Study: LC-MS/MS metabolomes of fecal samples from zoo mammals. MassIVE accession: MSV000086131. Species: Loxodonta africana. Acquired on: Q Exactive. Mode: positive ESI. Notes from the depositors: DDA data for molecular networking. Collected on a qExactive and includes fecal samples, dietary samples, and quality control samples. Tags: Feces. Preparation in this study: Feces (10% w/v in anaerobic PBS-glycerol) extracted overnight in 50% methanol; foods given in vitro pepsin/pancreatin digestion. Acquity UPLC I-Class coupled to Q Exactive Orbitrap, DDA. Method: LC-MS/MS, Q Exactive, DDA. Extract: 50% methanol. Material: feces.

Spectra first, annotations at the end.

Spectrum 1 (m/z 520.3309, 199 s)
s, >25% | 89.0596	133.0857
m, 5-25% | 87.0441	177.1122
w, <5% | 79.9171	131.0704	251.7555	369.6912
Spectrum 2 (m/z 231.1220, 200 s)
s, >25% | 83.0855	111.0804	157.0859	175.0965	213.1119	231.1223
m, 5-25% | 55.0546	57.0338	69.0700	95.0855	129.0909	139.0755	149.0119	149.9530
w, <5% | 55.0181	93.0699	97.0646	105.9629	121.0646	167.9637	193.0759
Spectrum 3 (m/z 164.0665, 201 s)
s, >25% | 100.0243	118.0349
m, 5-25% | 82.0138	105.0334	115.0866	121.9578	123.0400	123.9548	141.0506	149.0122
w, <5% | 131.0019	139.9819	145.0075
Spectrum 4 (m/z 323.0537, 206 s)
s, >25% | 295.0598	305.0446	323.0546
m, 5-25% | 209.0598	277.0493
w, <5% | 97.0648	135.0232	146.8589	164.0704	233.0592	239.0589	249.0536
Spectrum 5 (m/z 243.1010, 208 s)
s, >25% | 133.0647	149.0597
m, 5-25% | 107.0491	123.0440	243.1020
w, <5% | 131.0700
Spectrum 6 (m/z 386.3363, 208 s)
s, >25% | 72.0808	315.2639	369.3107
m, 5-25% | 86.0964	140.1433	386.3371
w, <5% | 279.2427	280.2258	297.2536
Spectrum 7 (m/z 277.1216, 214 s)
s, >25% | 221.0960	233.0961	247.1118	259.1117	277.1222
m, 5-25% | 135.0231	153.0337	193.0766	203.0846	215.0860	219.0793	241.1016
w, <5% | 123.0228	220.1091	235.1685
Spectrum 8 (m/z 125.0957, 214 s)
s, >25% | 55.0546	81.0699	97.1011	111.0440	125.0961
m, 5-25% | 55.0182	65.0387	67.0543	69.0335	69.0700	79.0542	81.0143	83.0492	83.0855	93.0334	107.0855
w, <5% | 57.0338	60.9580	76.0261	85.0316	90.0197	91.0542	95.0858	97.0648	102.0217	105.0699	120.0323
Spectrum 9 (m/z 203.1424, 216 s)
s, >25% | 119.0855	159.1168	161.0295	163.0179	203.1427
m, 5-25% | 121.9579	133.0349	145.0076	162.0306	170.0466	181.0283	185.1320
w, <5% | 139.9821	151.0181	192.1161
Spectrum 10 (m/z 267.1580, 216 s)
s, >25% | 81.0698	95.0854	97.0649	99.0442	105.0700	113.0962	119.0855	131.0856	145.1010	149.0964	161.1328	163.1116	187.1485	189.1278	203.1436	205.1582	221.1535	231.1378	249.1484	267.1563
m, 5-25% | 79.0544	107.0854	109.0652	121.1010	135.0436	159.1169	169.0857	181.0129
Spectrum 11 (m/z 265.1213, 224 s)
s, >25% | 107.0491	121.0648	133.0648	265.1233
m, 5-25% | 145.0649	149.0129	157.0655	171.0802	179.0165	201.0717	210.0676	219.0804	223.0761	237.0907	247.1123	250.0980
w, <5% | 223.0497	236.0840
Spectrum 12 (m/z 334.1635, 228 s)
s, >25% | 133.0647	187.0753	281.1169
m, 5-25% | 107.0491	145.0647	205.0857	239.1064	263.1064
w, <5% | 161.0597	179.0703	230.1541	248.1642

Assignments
1 (520.3309): Putatively undecaethylene glycol (C22H46O12, [M+NH4]+): OCCOCCOCCOCCOCCOCCOCCOCCOCCOCCOCCO. Class: Organooxygen compounds.
Annotated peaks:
- 87.0441: C4H7O2+
- 89.0596: C4H9O2+ (piece *CCOCCO)
- 131.0704: C6H11O3+
- 133.0857: C6H13O3+ (piece *CCOCCOCCO)
- 177.1122: C8H17O4+ (piece *CCOCCOCCOCCO)
2 (231.1220): The ion is C11H19O5+. (p = 0.99).
Chance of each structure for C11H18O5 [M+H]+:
- 24% 8-(oxiran-2-ylmethoxy)-8-oxooctanoic acid, O=C(O)CCCCCCC(=O)OCC1CO1
- 3% O=C1CCCCCCC(=O)OC(CO)CO1 (in silico)
- 73% something else
Annotated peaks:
- 55.0546: C4H7+
- 57.0338: C3H5O+
- 69.0700: C5H9+
- 83.0855: C6H11+
- 93.0699: C7H9+
- 95.0855: C7H11+
- 111.0804: C7H11O+
- 121.0646: C8H9O+
- 129.0909: C7H13O2+
- 139.0755: C8H11O2+ (loss of C3H8O3)
- 157.0859: C8H13O3+ (loss of C3H6O2)
- 175.0965: C8H15O4+ (loss of C3H4O)
- 213.1119: C11H17O4+ (loss of H2O)
- 231.1223: precursor
3 (164.0665): No confident match or formula.
4 (323.0537): C18H11O6+; most likely C18H10O6 as [M+H]+. No structure assigned. (p = 0.81).
Annotated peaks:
- 209.0598: C14H9O2+
- 249.0536: C16H9O3+ (loss of C2H2O3)
- 277.0493: C17H9O4+ (loss of CH2O2)
- 295.0598: C17H11O5+ (loss of CO)
- 323.0546: precursor
5 (243.1010): Formula C15H14O3, ion [M+H]+. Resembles Equol (Oc1ccc(C2COc3cc(O)ccc3C2)cc1) but not peak for peak; possibly an isomer.
Annotated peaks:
- 107.0491: C7H7O+
- 123.0440: C7H7O2+
- 133.0647: C9H9O+
- 149.0597: C9H9O2+ (loss of C6H6O)
- 243.1020: precursor
6 (386.3363): C21H44N3O3+; most likely C21H43N3O3 as [M+H]+. No structure assigned.
Chance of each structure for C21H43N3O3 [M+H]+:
- 16% NCCCCNCCCCCNC(=O)CCCCCCCCCCC(=O)O (in silico)
- 84% something else
Annotated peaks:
- 72.0808: C4H10N+
- 86.0964: C5H12N+
- 140.1433: C9H18N+
- 315.2639: C17H35N2O3+ (loss of C4H9N)
- 369.3107: C21H41N2O3+ (loss of NH3)
- 386.3371: precursor
7 (277.1216): Best ion formula, uncertain: C19H17O2+.
Annotated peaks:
- 203.0846: C16H11+ (loss of C3H6O2)
- 215.0860: C17H11+ (loss of C2H6O2)
- 221.0960: C16H13O+ (loss of C3H4O)
- 233.0961: C17H13O+ (loss of C2H4O)
- 241.1016: C19H13+ (loss of 2 H2O)
- 247.1118: C18H15O+ (loss of CH2O)
- 259.1117: C19H15O+ (loss of H2O)
- 277.1222: precursor
8 (125.0957): The ion is C8H13O+.
Annotated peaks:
- 55.0182: C3H3O+ (loss of C5H10)
- 55.0546: C4H7+ (loss of C4H6O)
- 65.0387: C5H5+ (loss of C3H8O)
- 67.0543: C5H7+ (loss of C3H6O)
- 69.0335: C4H5O+ (loss of C4H8)
- 69.0700: C5H9+ (loss of C3H4O)
- 79.0542: C6H7+ (loss of C2H6O)
- 81.0699: C6H9+ (loss of C2H4O)
- 83.0492: C5H7O+ (loss of C3H6)
- 83.0855: C6H11+ (loss of C2H2O)
- 91.0542: C7H7+ (loss of CH6O)
- 97.0648: C6H9O+ (loss of C2H4)
- 97.1011: C7H13+ (loss of CO)
- 107.0855: C8H11+ (loss of H2O)
- 125.0961: precursor
9 (203.1424): The ion is C14H19O+.
Annotated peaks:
- 119.0855: C9H11+ (loss of C5H8O)
- 159.1168: C12H15+ (loss of C2H4O)
- 185.1320: C14H17+ (loss of H2O)
- 203.1427: precursor
10 (267.1580): The ion is C15H23O4+. (p = 1.00).
Annotated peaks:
- 79.0544: C6H7+
- 81.0698: C6H9+
- 95.0854: C7H11+
- 97.0649: C6H9O+
- 99.0442: C5H7O2+
- 105.0700: C8H9+
- 107.0854: C8H11+
- 109.0652: C7H9O+
- 113.0962: C7H13O+
- 119.0855: C9H11+
- 121.1010: C9H13+
- 131.0856: C10H11+
- 135.0436: C8H7O2+
- 145.1010: C11H13+
- 149.0964: C10H13O+
- 159.1169: C12H15+
- 161.1328: C12H17+
- 163.1116: C11H15O+
- 169.0857: C9H13O3+ (loss of C6H10O)
- 187.1485: C14H19+ (loss of CH4O4)
- 189.1278: C13H17O+ (loss of C2H6O3)
- 203.1436: C14H19O+ (loss of CH2O2 + H2O)
- 205.1582: C14H21O+ (loss of CH2O3)
- 221.1535: C14H21O2+ (loss of CH2O2)
- 231.1378: C15H19O2+ (loss of 2 H2O)
- 249.1484: C15H21O3+ (loss of H2O)
- 267.1563: precursor
11 (265.1213): The ion is C18H17O2+. (p = 1.00).
Chance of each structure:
- 6% 5,6,11,12-tetrahydrochrysene-2,8-diol, Oc1ccc2c(c1)CCC1=C2CCc2cc(O)ccc21 as [M+H]+
- 4% 3'-methyl-2,2'-spirobi[1,3-dihydroindene]-1',5,5'-triol, CC1c2cc(O)ccc2C(O)C12Cc1ccc(O)cc1C2 as [M+H-H2O]+
- 90% something else
Annotated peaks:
- 107.0491: C7H7O+
- 121.0648: C8H9O+
- 133.0648: C9H9O+
- 145.0649: C10H9O+
- 157.0655: C11H9O+
- 171.0802: C12H11O+ (loss of C6H6O)
- 219.0804: C16H11O+ (loss of C2H6O)
- 223.0761: C15H11O2+ (loss of C3H6)
- 237.0907: C16H13O2+ (loss of C2H4)
- 247.1123: C18H15O+ (loss of H2O)
- 265.1233: precursor
12 (334.1635): The ion is C18H24NO5+.
Annotated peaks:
- 107.0491: C7H7O+
- 133.0647: C9H9O+
- 145.0647: C10H9O+
- 179.0703: C10H11O3+
- 187.0753: C12H11O2+
- 205.0857: C12H13O3+
- 230.1541: C15H20NO+
- 239.1064: C16H15O2+ (loss of C2H9NO3)
- 263.1064: C18H15O2+ (loss of H9NO3)
- 281.1169: C18H17O3+ (loss of 2 H2O + NH3)
